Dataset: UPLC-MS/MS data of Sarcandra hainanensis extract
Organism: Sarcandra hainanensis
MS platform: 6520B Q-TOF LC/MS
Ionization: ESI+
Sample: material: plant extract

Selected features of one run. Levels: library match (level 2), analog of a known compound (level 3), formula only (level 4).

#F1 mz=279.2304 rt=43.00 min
55.055 = 21 C4H7+ / 65.039 = 6 C5H5+ / 67.055 = 100 C5H7+ / 68.058 = 6 / 69.070 = 7 C5H9+ / 77.039 = 5 C6H5+ / 79.054 = 28 C6H7+ / 81.070 = 61 C6H9+ / 91.053 = 7 C7H7+ / 93.070 = 10 C7H9+ / 95.086 = 27 C7H11+ / 149.020 = 7
Annotation: Composition C18H31O2+; not identified further. Likely class: Fatty Acyls. (p = 1.00)

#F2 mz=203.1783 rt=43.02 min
55.053 = 10 C4H7+ / 67.053 = 9 C5H7+ / 69.071 = 24 C5H9+ / 81.071 = 37 / 91.055 = 20 C7H7+ / 93.070 = 29 C7H9+ / 95.085 = 39 C7H11+ / 105.070 = 100 C8H9+ / 107.084 = 16 C8H11+ / 109.101 = 34 C8H13+ / 119.085 = 57 C9H11+ / 121.100 = 25 / 123.116 = 12 C9H15+ / 133.100 = 63 / 145.097 = 8 / 147.117 = 49 C11H15+ / 161.130 = 12 C12H17+ / 203.177 = 12 C15H23+ precursor
Annotation: Composition C15H23+; not identified further. (p = 1.00)

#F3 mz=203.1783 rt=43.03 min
55.056 = 24 / 67.055 = 37 C5H7+ / 69.070 = 23 C5H9+ / 77.038 = 27 C6H5+ / 79.055 = 37 C6H7+ / 81.072 = 29 / 91.055 = 40 C7H7+ / 93.067 = 40 / 95.087 = 24 / 105.070 = 100 C8H9+ / 105.120 = 9 / 106.074 = 9 / 107.086 = 16 C8H11+ / 117.069 = 17 C9H9+ / 119.084 = 47 C9H11+ / 131.083 = 25 / 133.099 = 30 / 147.117 = 11 C11H15+
Annotation: Composition C15H23+; not identified further. (p = 1.00)

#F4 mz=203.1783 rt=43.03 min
55.054 = 72 C4H7+ / 65.041 = 17 / 67.055 = 51 C5H7+ / 77.038 = 70 C6H5+ / 79.055 = 62 C6H7+ / 80.058 = 19 / 81.070 = 51 C6H9+ / 91.055 = 100 C7H7+ / 92.056 = 14 / 93.069 = 18 C7H9+ / 103.057 = 17 / 105.069 = 95 C8H9+ / 115.055 = 11 / 117.068 = 47 C9H9+ / 119.087 = 23 / 130.070 = 20 / 131.087 = 12 / 133.100 = 29
Annotation: Composition C15H23+; not identified further. (p = 1.00)

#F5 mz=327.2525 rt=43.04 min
55.019 = 71 / 55.055 = 76 C4H7+ / 67.054 = 71 C5H7+ / 69.071 = 90 C5H9+ / 81.069 = 100 C6H9+ / 83.085 = 38 C6H11+ / 93.070 = 55 C7H9+ / 95.084 = 68 C7H11+ / 97.100 = 86 C7H13+ / 107.085 = 48 C8H11+ / 109.099 = 57 C8H13+ / 123.116 = 36 C9H15+ / 125.095 = 73 C8H13O+ / 133.100 = 36 / 135.114 = 39 / 139.110 = 70 C9H15O+ / 151.110 = 44 C10H15O+ / 277.214 = 59 C18H29O2+
Annotation: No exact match. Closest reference: FA 18:1;O methyl ester ([M+H-H2O]+ 295.2632), shifted by +31.9898 (+O2). Ion formula C19H35O4+. Probably two more oxygens; the site is not known. The formula is firmer than the structure.

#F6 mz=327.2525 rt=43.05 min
53.039 = 8 C4H5+ / 55.019 = 75 C3H3O+ / 55.055 = 100 C4H7+ / 57.070 = 17 C4H9+ / 67.054 = 58 C5H7+ / 69.071 = 37 C5H9+ / 77.039 = 8 C6H5+ / 79.054 = 27 C6H7+ / 81.035 = 11 C5H5O+ / 81.070 = 44 C6H9+ / 83.049 = 10 C5H7O+ / 83.084 = 12 C6H11+ / 91.054 = 18 C7H7+ / 93.068 = 25 C7H9+ / 95.085 = 20 C7H11+ / 97.099 = 11 C7H13+ / 105.072 = 14 / 107.084 = 13 C8H11+
Annotation: Composition C19H35O4+; not identified further. (p = 1.00)

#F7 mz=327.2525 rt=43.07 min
55.019 = 66 C3H3O+ / 55.055 = 62 C4H7+ / 67.054 = 92 C5H7+ / 69.070 = 100 C5H9+ / 81.069 = 80 C6H9+ / 83.086 = 51 C6H11+ / 93.069 = 62 C7H9+ / 95.084 = 81 C7H11+ / 97.100 = 84 C7H13+ / 107.086 = 63 C8H11+ / 109.101 = 48 C8H13+ / 123.114 = 37 / 125.097 = 64 C8H13O+ / 135.115 = 45 C10H15+ / 139.110 = 91 C9H15O+ / 151.112 = 42 C10H15O+ / 165.127 = 38 C11H17O+ / 277.216 = 54
Annotation: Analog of FA 18:2;O; mass difference +30.0106, +CH2O. So [M+H]+ of C19H34O4. The link is tentative.

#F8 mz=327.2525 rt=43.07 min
55.019 = 78 C3H3O+ / 55.054 = 100 C4H7+ / 57.070 = 26 C4H9+ / 67.055 = 87 C5H7+ / 69.070 = 99 C5H9+ / 79.054 = 55 C6H7+ / 81.034 = 23 C5H5O+ / 81.070 = 79 C6H9+ / 83.085 = 40 C6H11+ / 91.055 = 26 C7H7+ / 93.070 = 37 C7H9+ / 95.050 = 19 C6H7O+ / 95.084 = 39 C7H11+ / 97.101 = 46 C7H13+ / 105.070 = 22 C8H9+ / 107.085 = 41 C8H11+ / 109.100 = 42 C8H13+ / 123.115 = 22 C9H15+
Annotation: Likely formula C19H34O4 ([M+H]+, ion C19H35O4+). (p = 0.82)

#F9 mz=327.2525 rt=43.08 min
53.039 = 12 C4H5+ / 55.019 = 63 C3H3O+ / 55.055 = 100 C4H7+ / 57.071 = 20 C4H9+ / 67.054 = 50 C5H7+ / 69.070 = 42 C5H9+ / 79.054 = 20 C6H7+ / 81.032 = 12 C5H5O+ / 81.070 = 47 C6H9+ / 83.049 = 9 C5H7O+ / 83.085 = 13 C6H11+ / 91.054 = 18 C7H7+ / 93.070 = 27 C7H9+ / 95.086 = 13 C7H11+ / 97.101 = 9 C7H13+ / 105.070 = 11 C8H9+ / 107.086 = 14 C8H11+ / 109.097 = 9
Annotation: Composition C19H35O4+; not identified further. (p = 1.00)

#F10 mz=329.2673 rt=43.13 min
55.016 = 11 C3H3O+ / 55.054 = 100 C4H7+ / 57.070 = 16 C4H9+ / 67.055 = 46 C5H7+ / 69.071 = 58 C5H9+ / 79.053 = 33 C6H7+ / 81.069 = 46 C6H9+ / 82.075 = 11 / 83.085 = 13 C6H11+ / 91.053 = 17 C7H7+ / 93.068 = 37 C7H9+ / 94.072 = 9 / 95.086 = 24 C7H11+ / 97.094 = 15 / 105.069 = 11 C8H9+ / 107.083 = 11 C8H11+ / 117.066 = 15 / 123.078 = 11
Annotation: Likely formula C19H36O4 ([M+H]+, ion C19H37O4+). (p = 0.91)

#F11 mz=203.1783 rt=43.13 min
55.055 = 24 C4H7+ / 67.056 = 21 / 69.070 = 20 C5H9+ / 81.070 = 20 C6H9+ / 91.054 = 22 C7H7+ / 93.069 = 18 C7H9+ / 95.086 = 44 C7H11+ / 105.070 = 100 C8H9+ / 107.085 = 21 C8H11+ / 109.100 = 33 C8H13+ / 119.085 = 74 C9H11+ / 121.100 = 40 / 123.116 = 24 C9H15+ / 133.101 = 53 / 145.099 = 16 / 147.115 = 53 C11H15+ / 159.113 = 14 / 161.133 = 19 C12H17+
Annotation: Composition C15H23+; not identified further. (p = 1.00)

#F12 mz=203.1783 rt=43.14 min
55.055 = 18 C4H7+ / 57.070 = 10 C4H9+ / 65.038 = 8 C5H5+ / 67.054 = 16 C5H7+ / 69.071 = 13 C5H9+ / 77.039 = 7 C6H5+ / 79.053 = 24 C6H7+ / 81.070 = 19 C6H9+ / 91.055 = 27 C7H7+ / 93.067 = 28 / 95.086 = 14 C7H11+ / 105.068 = 100 C8H9+ / 106.070 = 14 / 107.082 = 13 / 109.102 = 12 C8H13+ / 119.083 = 23 / 133.097 = 41 / 147.114 = 9
Annotation: Composition C15H23+; not identified further. (p = 1.00)

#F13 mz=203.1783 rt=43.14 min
55.056 = 45 / 65.040 = 8 / 67.054 = 24 C5H7+ / 77.039 = 30 C6H5+ / 78.043 = 6 / 79.054 = 31 C6H7+ / 80.056 = 7 / 81.071 = 17 C6H9+ / 91.054 = 95 C7H7+ / 103.051 = 30 / 105.069 = 100 C8H9+ / 117.067 = 14 / 118.078 = 10 / 119.085 = 16 C9H11+ / 129.071 = 8 / 131.089 = 6 / 133.096 = 9 / 134.098 = 12
Annotation: Composition C15H23+; not identified further. (p = 1.00)

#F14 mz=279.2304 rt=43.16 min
55.055 = 9 C4H7+ / 67.055 = 82 C5H7+ / 69.070 = 8 C5H9+ / 79.054 = 7 C6H7+ / 81.070 = 100 C6H9+ / 82.072 = 6 / 83.086 = 6 C6H11+ / 93.070 = 11 C7H9+ / 95.085 = 95 C7H11+ / 96.089 = 7 / 107.084 = 11 C8H11+ / 109.100 = 28 C8H13+ / 121.100 = 8 / 123.115 = 12 C9H15+ / 135.116 = 8 C10H15+ / 137.132 = 6 C10H17+ / 149.022 = 10 / 173.132 = 7
Annotation: Composition C18H31O2+; not identified further. Likely class: Fatty Acyls. (p = 1.00)

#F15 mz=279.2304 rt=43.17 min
55.055 = 15 C4H7+ / 67.055 = 100 C5H7+ / 68.058 = 4 / 69.071 = 6 C5H9+ / 79.054 = 11 C6H7+ / 81.070 = 80 C6H9+ / 82.073 = 5 / 83.086 = 4 C6H11+ / 91.054 = 5 C7H7+ / 93.069 = 12 C7H9+ / 95.086 = 59 C7H11+ / 107.086 = 7 C8H11+ / 109.100 = 11 C8H13+ / 149.023 = 5
Annotation: Composition C18H31O2+; not identified further. Likely class: Fatty Acyls. (p = 1.00)

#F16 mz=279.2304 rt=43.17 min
55.055 = 16 C4H7+ / 65.039 = 5 C5H5+ / 67.055 = 100 C5H7+ / 68.058 = 6 / 69.070 = 5 C5H9+ / 79.054 = 19 C6H7+ / 81.070 = 53 C6H9+ / 91.054 = 7 C7H7+ / 93.070 = 9 C7H9+ / 95.086 = 25 C7H11+
Annotation: Composition C18H31O2+; not identified further. Likely class: Fatty Acyls. (p = 1.00)

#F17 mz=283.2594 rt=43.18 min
55.018 = 56 C3H3O+ / 55.054 = 100 C4H7+ / 57.071 = 26 C4H9+ / 67.055 = 34 C5H7+ / 69.070 = 41 C5H9+ / 79.052 = 17 / 81.069 = 79 C6H9+ / 83.084 = 19 C6H11+ / 91.052 = 12 / 93.069 = 36 C7H9+ / 95.086 = 57 C7H11+ / 97.101 = 15 C7H13+ / 107.086 = 20 C8H11+ / 109.100 = 12 C8H13+ / 111.081 = 10 C7H11O+ / 121.096 = 21 / 123.116 = 10 C9H15+ / 125.095 = 18 C8H13O+
Annotation: Composition C18H35O2+; not identified further. Likely class: Fatty Acyls. (p = 1.00)

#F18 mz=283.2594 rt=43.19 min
53.041 = 8 / 55.019 = 81 C3H3O+ / 55.055 = 100 C4H7+ / 56.058 = 7 / 57.070 = 24 C4H9+ / 67.054 = 63 C5H7+ / 69.071 = 44 C5H9+ / 79.054 = 33 C6H7+ / 81.070 = 71 C6H9+ / 83.047 = 20 / 83.082 = 8 / 91.053 = 32 C7H7+ / 93.070 = 20 C7H9+ / 95.085 = 24 C7H11+ / 105.068 = 14 C8H9+ / 109.104 = 8 / 121.101 = 7 / 131.083 = 9
Annotation: Composition C18H35O2+; not identified further. Likely class: Fatty Acyls. (p = 1.00)

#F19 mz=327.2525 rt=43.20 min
55.019 = 48 C3H3O+ / 55.055 = 52 C4H7+ / 57.071 = 54 / 67.056 = 59 / 69.070 = 70 C5H9+ / 71.085 = 24 C5H11+ / 79.054 = 21 C6H7+ / 81.069 = 100 C6H9+ / 83.049 = 24 C5H7O+ / 83.083 = 30 / 91.051 = 27 / 93.067 = 51 / 95.086 = 44 C7H11+ / 97.099 = 42 / 105.070 = 42 C8H9+ / 107.085 = 20 C8H11+ / 109.100 = 23 C8H13+ / 133.099 = 22
Annotation: Composition C19H35O4+; not identified further. (p = 1.00)

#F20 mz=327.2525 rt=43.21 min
55.019 = 11 / 55.054 = 100 C4H7+ / 57.076 = 26 / 67.055 = 66 C5H7+ / 69.070 = 44 C5H9+ / 71.083 = 9 / 77.037 = 8 C6H5+ / 79.055 = 47 C6H7+ / 81.067 = 44 / 91.053 = 24 C7H7+ / 92.054 = 9 / 93.071 = 17 C7H9+ / 95.085 = 33 C7H11+ / 95.107 = 14 / 96.087 = 14 / 97.063 = 16 C6H9O+ / 105.065 = 10 / 107.091 = 9
Annotation: Composition C19H35O4+; not identified further. (p = 0.95)

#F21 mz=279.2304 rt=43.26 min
55.055 = 11 C4H7+ / 67.055 = 100 C5H7+ / 69.070 = 12 C5H9+ / 79.055 = 8 C6H7+ / 81.070 = 97 C6H9+ / 83.086 = 7 C6H11+ / 93.070 = 12 C7H9+ / 95.086 = 99 C7H11+ / 107.085 = 16 C8H11+ / 109.101 = 33 C8H13+ / 121.101 = 8 / 123.115 = 14 / 131.086 = 8 / 135.116 = 7 C10H15+ / 137.132 = 7 C10H17+ / 149.022 = 24 / 149.121 = 7 / 173.130 = 9
Annotation: Composition C18H31O2+; not identified further. Likely class: Fatty Acyls. (p = 1.00)

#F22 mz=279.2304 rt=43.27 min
55.055 = 13 C4H7+ / 65.039 = 6 C5H5+ / 67.054 = 100 C5H7+ / 68.058 = 6 / 69.070 = 6 C5H9+ / 79.054 = 24 C6H7+ / 81.070 = 51 C6H9+ / 82.073 = 4 / 91.054 = 6 C7H7+ / 93.069 = 13 C7H9+ / 95.086 = 28 C7H11+ / 149.021 = 8
Annotation: Composition C18H31O2+; not identified further. Likely class: Fatty Acyls. (p = 1.00)

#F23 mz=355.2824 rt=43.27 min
55.055 = 25 / 57.071 = 28 / 67.055 = 61 / 69.070 = 49 / 81.070 = 94 C6H9+ / 83.086 = 42 C6H11+ / 95.086 = 100 C7H11+ / 97.101 = 23 C7H13+ / 107.085 = 27 C8H11+ / 109.100 = 60 C8H13+ / 119.084 = 31 C9H11+ / 121.101 = 45 / 123.117 = 38 C9H15+ / 133.099 = 27 / 135.116 = 29 C10H15+ / 161.131 = 26 C12H17+ / 245.226 = 40 C18H29+ / 263.239 = 27
Annotation: Level 3: C21H38O4 | [M+H]+ | MG 18:2 or isomer. (monoacylglycerol)

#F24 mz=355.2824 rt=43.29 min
55.020 = 6 / 55.055 = 64 C4H7+ / 57.034 = 8 C3H5O+ / 57.070 = 19 C4H9+ / 67.055 = 100 C5H7+ / 69.071 = 33 C5H9+ / 77.037 = 9 / 79.054 = 38 C6H7+ / 81.070 = 87 C6H9+ / 83.087 = 11 / 91.053 = 26 C7H7+ / 93.069 = 26 C7H9+ / 95.086 = 60 C7H11+ / 105.069 = 16 C8H9+ / 107.083 = 9 C8H11+ / 109.100 = 17 C8H13+ / 119.084 = 13 C9H11+ / 121.099 = 11
Annotation: Level 3: C21H38O4 | [M+H]+ | MG 18:2 or isomer. Compound class: monoacylglycerol.

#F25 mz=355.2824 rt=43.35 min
57.070 = 37 / 67.055 = 77 / 69.071 = 42 / 81.070 = 100 C6H9+ / 83.085 = 30 C6H11+ / 93.070 = 33 C7H9+ / 95.085 = 99 C7H11+ / 97.100 = 23 C7H13+ / 109.100 = 68 C8H13+ / 119.086 = 26 C9H11+ / 121.101 = 39 / 123.117 = 32 C9H15+ / 133.101 = 29 / 135.116 = 22 C10H15+ / 149.131 = 25 C11H17+ / 161.131 = 30 C12H17+ / 245.224 = 30 C18H29+ / 263.238 = 23 C18H31O+
Annotation: C21H38O4, [M+H]+: MG 18:2 or an isomer (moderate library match). Class: monoacylglycerol.

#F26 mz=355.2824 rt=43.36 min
55.055 = 31 C4H7+ / 57.070 = 17 C4H9+ / 67.054 = 96 C5H7+ / 69.069 = 46 C5H9+ / 79.053 = 25 C6H7+ / 81.070 = 100 C6H9+ / 83.085 = 32 C6H11+ / 91.054 = 27 C7H7+ / 93.071 = 23 C7H9+ / 95.085 = 79 C7H11+ / 97.065 = 14 C6H9O+ / 97.097 = 13 / 105.069 = 13 C8H9+ / 107.083 = 13 / 109.100 = 33 C8H13+ / 119.085 = 15 C9H11+ / 121.100 = 22 / 133.100 = 16
Annotation: Tentative: MG 18:2 (C21H38O4, [M+H]+). Compound class: monoacylglycerol.

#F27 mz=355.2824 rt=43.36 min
55.055 = 58 C4H7+ / 57.035 = 8 / 57.071 = 22 / 67.054 = 100 C5H7+ / 68.058 = 13 / 69.070 = 37 C5H9+ / 79.055 = 28 C6H7+ / 81.070 = 80 C6H9+ / 83.085 = 13 C6H11+ / 91.055 = 39 C7H7+ / 93.070 = 31 C7H9+ / 95.086 = 55 C7H11+ / 96.090 = 8 / 105.070 = 12 C8H9+ / 107.084 = 13 C8H11+ / 109.100 = 22 C8H13+ / 119.083 = 8 / 121.103 = 10
Annotation: C21H38O4, [M+H]+: MG 18:2 or an isomer (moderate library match). The chain is known only by its carbons and double bonds. Class: monoacylglycerol.

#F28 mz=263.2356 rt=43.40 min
55.056 = 75 / 57.068 = 23 C4H9+ / 67.055 = 92 C5H7+ / 79.055 = 22 C6H7+ / 81.070 = 100 C6H9+ / 83.086 = 32 C6H11+ / 91.052 = 38 C7H7+ / 93.069 = 50 C7H9+ / 95.085 = 81 C7H11+ / 97.066 = 30 / 105.069 = 38 C8H9+ / 107.087 = 38 / 109.099 = 40 C8H13+ / 119.081 = 24 / 121.099 = 27 / 133.100 = 46 / 135.114 = 27 / 147.113 = 30
Annotation: Composition C18H31O+; not identified further. Likely class: Fatty Acyls. Possibly formed in the source. (p = 0.99) Possibly an in-source product of F25.

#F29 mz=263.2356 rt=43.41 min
55.055 = 45 C4H7+ / 57.070 = 30 C4H9+ / 67.055 = 100 C5H7+ / 68.060 = 15 / 71.089 = 12 / 79.053 = 59 C6H7+ / 81.071 = 67 / 91.053 = 23 C7H7+ / 93.070 = 35 C7H9+ / 95.084 = 87 C7H11+ / 97.064 = 14 C6H9O+ / 105.066 = 22 / 107.084 = 25 C8H11+ / 109.100 = 37 C8H13+ / 111.077 = 15 / 119.084 = 17 C9H11+ / 133.101 = 26 / 156.095 = 14
Annotation: Composition C18H31O+; not identified further. Likely class: Fatty Acyls. Possibly formed in the source. (p = 1.00)
